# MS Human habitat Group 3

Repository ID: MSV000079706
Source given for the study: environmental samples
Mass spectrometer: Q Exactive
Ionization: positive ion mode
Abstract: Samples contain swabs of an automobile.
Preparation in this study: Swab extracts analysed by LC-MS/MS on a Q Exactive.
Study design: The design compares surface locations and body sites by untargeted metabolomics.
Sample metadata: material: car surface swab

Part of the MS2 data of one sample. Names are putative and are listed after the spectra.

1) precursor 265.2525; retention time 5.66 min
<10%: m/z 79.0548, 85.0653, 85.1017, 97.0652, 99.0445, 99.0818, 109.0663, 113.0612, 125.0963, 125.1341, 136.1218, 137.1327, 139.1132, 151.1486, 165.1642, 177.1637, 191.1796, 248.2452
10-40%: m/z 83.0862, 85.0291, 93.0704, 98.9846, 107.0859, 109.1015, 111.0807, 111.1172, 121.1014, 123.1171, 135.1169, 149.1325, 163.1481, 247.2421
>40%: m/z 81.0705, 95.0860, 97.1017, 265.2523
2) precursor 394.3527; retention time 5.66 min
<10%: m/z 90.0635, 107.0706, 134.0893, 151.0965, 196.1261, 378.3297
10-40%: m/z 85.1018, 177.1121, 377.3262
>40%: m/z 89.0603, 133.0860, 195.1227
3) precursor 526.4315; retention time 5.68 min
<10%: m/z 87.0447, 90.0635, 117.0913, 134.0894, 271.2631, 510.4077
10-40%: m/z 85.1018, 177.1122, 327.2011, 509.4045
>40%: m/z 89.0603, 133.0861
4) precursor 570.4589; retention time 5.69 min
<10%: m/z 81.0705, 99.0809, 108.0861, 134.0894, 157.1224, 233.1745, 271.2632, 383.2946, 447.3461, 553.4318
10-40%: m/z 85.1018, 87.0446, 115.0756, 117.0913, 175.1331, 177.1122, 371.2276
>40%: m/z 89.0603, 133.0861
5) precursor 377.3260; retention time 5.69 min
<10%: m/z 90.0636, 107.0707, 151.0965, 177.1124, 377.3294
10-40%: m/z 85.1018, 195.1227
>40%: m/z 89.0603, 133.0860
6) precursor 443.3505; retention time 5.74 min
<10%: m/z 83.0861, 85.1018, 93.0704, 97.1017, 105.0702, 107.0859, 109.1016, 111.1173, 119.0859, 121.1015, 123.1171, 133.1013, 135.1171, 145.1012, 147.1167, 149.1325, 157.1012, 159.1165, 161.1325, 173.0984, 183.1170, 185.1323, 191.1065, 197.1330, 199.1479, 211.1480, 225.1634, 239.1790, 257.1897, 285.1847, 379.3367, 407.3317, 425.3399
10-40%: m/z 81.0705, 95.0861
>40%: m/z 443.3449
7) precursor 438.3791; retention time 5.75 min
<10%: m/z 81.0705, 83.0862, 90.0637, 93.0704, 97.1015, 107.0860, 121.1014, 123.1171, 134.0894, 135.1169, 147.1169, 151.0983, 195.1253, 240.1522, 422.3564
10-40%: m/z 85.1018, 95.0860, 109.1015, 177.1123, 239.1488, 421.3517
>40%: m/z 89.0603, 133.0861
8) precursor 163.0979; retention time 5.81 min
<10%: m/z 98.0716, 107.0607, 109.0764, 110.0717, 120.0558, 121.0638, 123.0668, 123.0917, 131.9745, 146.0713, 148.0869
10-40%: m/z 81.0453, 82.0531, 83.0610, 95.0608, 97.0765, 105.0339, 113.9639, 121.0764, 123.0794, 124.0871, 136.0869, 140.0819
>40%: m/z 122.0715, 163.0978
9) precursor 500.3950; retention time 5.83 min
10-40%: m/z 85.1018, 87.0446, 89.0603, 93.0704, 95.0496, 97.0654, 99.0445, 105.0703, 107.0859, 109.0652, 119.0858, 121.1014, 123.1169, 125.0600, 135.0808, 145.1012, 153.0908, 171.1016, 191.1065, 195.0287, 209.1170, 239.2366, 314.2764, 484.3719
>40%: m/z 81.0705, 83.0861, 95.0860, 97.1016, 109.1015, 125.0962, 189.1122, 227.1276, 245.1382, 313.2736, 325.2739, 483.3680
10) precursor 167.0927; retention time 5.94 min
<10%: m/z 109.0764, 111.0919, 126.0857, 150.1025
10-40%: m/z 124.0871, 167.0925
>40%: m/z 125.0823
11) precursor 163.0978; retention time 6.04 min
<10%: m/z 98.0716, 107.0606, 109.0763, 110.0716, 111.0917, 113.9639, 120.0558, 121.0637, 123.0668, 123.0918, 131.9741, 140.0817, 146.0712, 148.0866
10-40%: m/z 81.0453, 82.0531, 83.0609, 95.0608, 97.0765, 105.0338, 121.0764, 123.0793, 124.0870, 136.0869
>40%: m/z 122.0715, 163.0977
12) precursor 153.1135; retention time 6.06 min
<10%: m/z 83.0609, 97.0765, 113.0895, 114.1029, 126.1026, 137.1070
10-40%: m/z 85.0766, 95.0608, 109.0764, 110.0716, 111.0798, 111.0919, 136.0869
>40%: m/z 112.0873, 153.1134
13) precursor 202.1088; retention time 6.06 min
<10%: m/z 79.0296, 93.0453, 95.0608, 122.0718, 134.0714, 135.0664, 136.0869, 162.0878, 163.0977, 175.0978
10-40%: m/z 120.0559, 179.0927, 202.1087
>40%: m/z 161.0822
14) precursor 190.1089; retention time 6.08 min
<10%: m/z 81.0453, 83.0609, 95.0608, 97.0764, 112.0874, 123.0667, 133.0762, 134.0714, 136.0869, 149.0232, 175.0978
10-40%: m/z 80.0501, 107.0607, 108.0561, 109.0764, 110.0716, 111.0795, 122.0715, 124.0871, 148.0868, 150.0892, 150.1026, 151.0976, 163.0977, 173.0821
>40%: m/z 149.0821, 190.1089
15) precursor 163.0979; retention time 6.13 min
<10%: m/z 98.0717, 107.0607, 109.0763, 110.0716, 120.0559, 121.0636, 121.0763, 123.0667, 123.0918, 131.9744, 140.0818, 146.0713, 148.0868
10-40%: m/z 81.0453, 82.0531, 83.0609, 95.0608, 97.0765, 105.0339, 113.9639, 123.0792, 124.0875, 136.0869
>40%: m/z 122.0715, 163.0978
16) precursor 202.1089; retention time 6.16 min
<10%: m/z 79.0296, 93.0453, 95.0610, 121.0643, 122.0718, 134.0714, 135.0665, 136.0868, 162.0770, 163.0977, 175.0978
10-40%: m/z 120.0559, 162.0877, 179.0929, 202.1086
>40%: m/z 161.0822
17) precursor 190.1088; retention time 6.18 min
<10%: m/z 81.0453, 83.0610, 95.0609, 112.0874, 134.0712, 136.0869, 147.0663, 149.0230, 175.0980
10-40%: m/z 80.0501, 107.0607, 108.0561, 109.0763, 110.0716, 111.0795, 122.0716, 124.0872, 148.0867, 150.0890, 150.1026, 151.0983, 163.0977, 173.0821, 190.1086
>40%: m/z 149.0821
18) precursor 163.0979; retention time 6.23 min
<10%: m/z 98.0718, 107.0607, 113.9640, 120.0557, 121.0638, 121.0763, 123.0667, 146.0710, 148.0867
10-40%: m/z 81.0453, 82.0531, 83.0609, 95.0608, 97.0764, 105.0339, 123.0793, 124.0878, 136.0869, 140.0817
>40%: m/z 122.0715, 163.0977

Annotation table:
1 (265.2525): The ion is C18H33O+.
Peaks: 265.2523: precursor; 247.2421: C18H31+; 191.1796: C14H23+; 177.1637: C13H21+; 165.1642: C12H21+; 163.1481: C12H19+; 151.1486: C11H19+; 149.1325: C11H17+; 137.1327: C10H17+; 135.1169: C10H15+; 123.1171: C9H15+; 121.1014: C9H13+; 111.1172: C8H15+; 111.0807: C7H11O+; 109.1015: C8H13+; 107.0859: C8H11+; 97.1017: C7H13+; 97.0652: C6H9O+; 95.0860: C7H11+; 93.0704: C7H9+; 85.1017: C6H13+; 85.0653: C5H9O+; 83.0862: C6H11+; 81.0705: C6H9+; 79.0548: C6H7+
2 (394.3527): Ion C21H48NO5+, likely [M+NH4]+ of C21H44O5; structure open.
Structure candidates for C21H44O5 [M+NH4]+, most likely first: 2-[2-[2-(2-tridecoxyethoxy)ethoxy]ethoxy]ethanol, CCCCCCCCCCCCCOCCOCCOCCOCCO (30%); 2-[2-[2-[2-(11-methyldodecoxy)ethoxy]ethoxy]ethoxy]ethanol, CC(C)CCCCCCCCCCOCCOCCOCCOCCO (5%); other (65%)
Peaks: 377.3262: C21H45O5+; 195.1227: C8H19O5+; 151.0965: C6H15O4+; 107.0706: C4H11O3+; 85.1018: C6H13+
3 (526.4315): Ion C27H60NO8+, likely [M+NH4]+ of C27H56O8; structure open. Class: Organooxygen compounds.
Structure candidates for C27H56O8 [M+NH4]+, most likely first: CCCCCCCCCCCCCOCCOCCOCCOCCOCCOCCOCCO (19%); CCCCCCCCCCCC(C)OCCOCCOCCOCCOCCOCCOCCO (in silico) (10%); other (71%)
Peaks: 509.4045: C27H57O8+; 327.2011: C14H31O8+; 271.2631: C17H35O2+; 117.0913: C6H13O2+; 87.0447: C4H7O2+; 85.1018: C6H13+
4 (570.4589): Ion C29H64NO9+, likely [M+NH4]+ of C29H60O9; structure open. Class: Organooxygen compounds.
Structure candidates for C29H60O9 [M+NH4]+, most likely first: CCCCCCCCCCCCCOCCOCCOCCOCCOCCOCCOCCOCCO (30%); CC(C)CCCCCCCCCCOCCOCCOCCOCCOCCOCCOCCOCCO (7%); other (63%)
Peaks: 553.4318: C29H61O9+; 371.2276: C16H35O9+; 271.2632: C17H35O2+; 233.1745: C12H25O4+; 177.1122: C8H17O4+; 175.1331: C9H19O3+; 157.1224: C9H17O2+; 133.0861: C6H13O3+; 117.0913: C6H13O2+; 115.0756: C6H11O2+; 99.0809: C6H11O+; 89.0603: C4H9O2+; 87.0446: C4H7O2+; 85.1018: C6H13+; 81.0705: C6H9+
5 (377.3260): Ion C21H45O5+, likely [M+H]+ of C21H44O5; structure open.
Structure candidates for C21H44O5 [M+H]+, most likely first: 2-[2-[2-(2-tridecoxyethoxy)ethoxy]ethoxy]ethanol, CCCCCCCCCCCCCOCCOCCOCCOCCO (43%); 2-[2-[2-[2-(11-methyldodecoxy)ethoxy]ethoxy]ethoxy]ethanol, CC(C)CCCCCCCCCCOCCOCCOCCOCCO (5%); other (52%)
Peaks: 377.3294: precursor; 195.1227: C8H19O5+; 151.0965: C6H15O4+; 107.0707: C4H11O3+; 85.1018: C6H13+
6 (443.3505): Not annotated.
7 (438.3791): Ion C23H52NO6+, likely [M+NH4]+ of C23H48O6; structure open.
Structure candidates for C23H48O6 [M+NH4]+, most likely first: 2-[2-[2-[2-(2-tridecoxyethoxy)ethoxy]ethoxy]ethoxy]ethanol, CCCCCCCCCCCCCOCCOCCOCCOCCOCCO (30%); other (70%)
Peaks: 421.3517: C23H49O6+; 239.1488: C10H23O6+; 147.1169: C11H15+; 135.1169: C10H15+; 123.1171: C9H15+; 121.1014: C9H13+; 109.1015: C8H13+; 107.0860: C8H11+; 97.1015: C7H13+; 95.0860: C7H11+; 93.0704: C7H9+; 85.1018: C6H13+; 83.0862: C6H11+; 81.0705: C6H9+
8 (163.0979): The ion is C8H11N4+.
Peaks: 163.0978: precursor; 146.0713: C8H8N3+; 136.0869: C7H10N3+; 124.0871: C6H10N3+; 122.0715: C6H8N3+; 121.0764: C7H9N2+; 120.0558: C6H6N3+; 110.0717: C5H8N3+; 109.0764: C6H9N2+; 107.0607: C6H7N2+; 98.0716: C4H8N3+; 97.0765: C5H9N2+; 95.0608: C5H7N2+; 83.0610: C4H7N2+; 81.0453: C4H5N2+
9 (500.3950): Ion formula probably C28H54NO6+. Another ion of the same compound would help confirm this.
Peaks: 483.3680: C28H51O6+; 325.2739: C20H37O3+; 313.2736: C19H37O3+; 245.1382: C12H21O5+; 239.2366: C16H31O+; 227.1276: C12H19O4+; 209.1170: C12H17O3+; 191.1065: C12H15O2+; 189.1122: C9H17O4+; 171.1016: C9H15O3+; 153.0908: C9H13O2+; 145.1012: C11H13+; 125.0600: C7H9O2+; 123.1169: C9H15+; 121.1014: C9H13+; 119.0858: C9H11+; 109.1015: C8H13+; 109.0652: C7H9O+; 107.0859: C8H11+; 105.0703: C8H9+; 99.0445: C5H7O2+; 97.1016: C7H13+; 97.0654: C6H9O+; 95.0860: C7H11+; 95.0496: C6H7O+; 93.0704: C7H9+; 87.0446: C4H7O2+; 85.1018: C6H13+; 83.0861: C6H11+; 81.0705: C6H9+
10 (167.0927): Ion C7H11N4O+, likely [M+H]+ of C7H10N4O; structure open.
Structure candidates for C7H10N4O [M+H]+, most likely first: CC(=O)Nc1nc(C)nc(C)n1 (in silico) (6%); CC(=O)Nc1nnc(C)c(C)n1 (in silico) (5%); N-[6-(methylamino)pyrimidin-4-yl]acetamide, CNc1cc(NC(C)=O)ncn1 (4%); other (85%)
Peaks: 167.0925: precursor; 125.0823: C5H9N4+; 124.0871: C6H10N3+; 111.0919: C6H11N2+; 109.0764: C6H9N2+
11 (163.0978): The ion is C8H11N4+.
Peaks: 163.0977: precursor; 146.0712: C8H8N3+; 136.0869: C7H10N3+; 124.0870: C6H10N3+; 122.0715: C6H8N3+; 121.0764: C7H9N2+; 120.0558: C6H6N3+; 110.0716: C5H8N3+; 109.0763: C6H9N2+; 107.0606: C6H7N2+; 98.0716: C4H8N3+; 97.0765: C5H9N2+; 95.0608: C5H7N2+; 83.0609: C4H7N2+; 81.0453: C4H5N2+
12 (153.1135): The ion is C7H13N4+.
Peaks: 153.1134: precursor; 136.0869: C7H10N3+; 126.1026: C6H12N3+; 114.1029: C5H12N3+; 112.0873: C5H10N3+; 111.0919: C6H11N2+; 110.0716: C5H8N3+; 109.0764: C6H9N2+; 97.0765: C5H9N2+; 95.0608: C5H7N2+; 85.0766: C4H9N2+; 83.0609: C4H7N2+
13 (202.1088): The ion is C10H12N5+.
Peaks: 202.1087: precursor; 175.0978: C9H11N4+; 163.0977: C8H11N4+; 161.0822: C8H9N4+; 136.0869: C7H10N3+; 134.0714: C7H8N3+; 122.0718: C6H8N3+; 120.0559: C6H6N3+; 95.0608: C5H7N2+; 93.0453: C5H5N2+; 79.0296: C4H3N2+
14 (190.1089): The ion is C9H12N5+.
Peaks: 190.1089: precursor; 173.0821: C9H9N4+; 163.0977: C8H11N4+; 151.0976: C7H11N4+; 150.1026: C8H12N3+; 149.0821: C7H9N4+; 148.0868: C8H10N3+; 136.0869: C7H10N3+; 134.0714: C7H8N3+; 133.0762: C8H9N2+; 124.0871: C6H10N3+; 122.0715: C6H8N3+; 112.0874: C5H10N3+; 110.0716: C5H8N3+; 109.0764: C6H9N2+; 108.0561: C5H6N3+; 107.0607: C6H7N2+; 97.0764: C5H9N2+; 95.0608: C5H7N2+; 83.0609: C4H7N2+; 81.0453: C4H5N2+; 80.0501: C5H6N+
15 (163.0979): The ion is C8H11N4+.
Peaks: 163.0978: precursor; 146.0713: C8H8N3+; 136.0869: C7H10N3+; 124.0875: C6H10N3+; 122.0715: C6H8N3+; 121.0763: C7H9N2+; 120.0559: C6H6N3+; 110.0716: C5H8N3+; 109.0763: C6H9N2+; 107.0607: C6H7N2+; 98.0717: C4H8N3+; 97.0765: C5H9N2+; 95.0608: C5H7N2+; 83.0609: C4H7N2+; 81.0453: C4H5N2+
16 (202.1089): The ion is C10H12N5+.
Peaks: 202.1086: precursor; 175.0978: C9H11N4+; 163.0977: C8H11N4+; 162.0770: C7H8N5+; 161.0822: C8H9N4+; 136.0868: C7H10N3+; 134.0714: C7H8N3+; 122.0718: C6H8N3+; 120.0559: C6H6N3+; 95.0610: C5H7N2+; 93.0453: C5H5N2+; 79.0296: C4H3N2+
17 (190.1088): The ion is C9H12N5+.
Peaks: 190.1086: precursor; 173.0821: C9H9N4+; 163.0977: C8H11N4+; 151.0983: C7H11N4+; 150.1026: C8H12N3+; 149.0821: C7H9N4+; 148.0867: C8H10N3+; 147.0663: C7H7N4+; 136.0869: C7H10N3+; 134.0712: C7H8N3+; 124.0872: C6H10N3+; 122.0716: C6H8N3+; 112.0874: C5H10N3+; 110.0716: C5H8N3+; 109.0763: C6H9N2+; 108.0561: C5H6N3+; 107.0607: C6H7N2+; 95.0609: C5H7N2+; 83.0610: C4H7N2+; 81.0453: C4H5N2+; 80.0501: C5H6N+
18 (163.0979): The ion is C8H11N4+.
Peaks: 163.0977: precursor; 146.0710: C8H8N3+; 136.0869: C7H10N3+; 124.0878: C6H10N3+; 122.0715: C6H8N3+; 121.0763: C7H9N2+; 120.0557: C6H6N3+; 107.0607: C6H7N2+; 98.0718: C4H8N3+; 97.0764: C5H9N2+; 95.0608: C5H7N2+; 83.0609: C4H7N2+; 81.0453: C4H5N2+
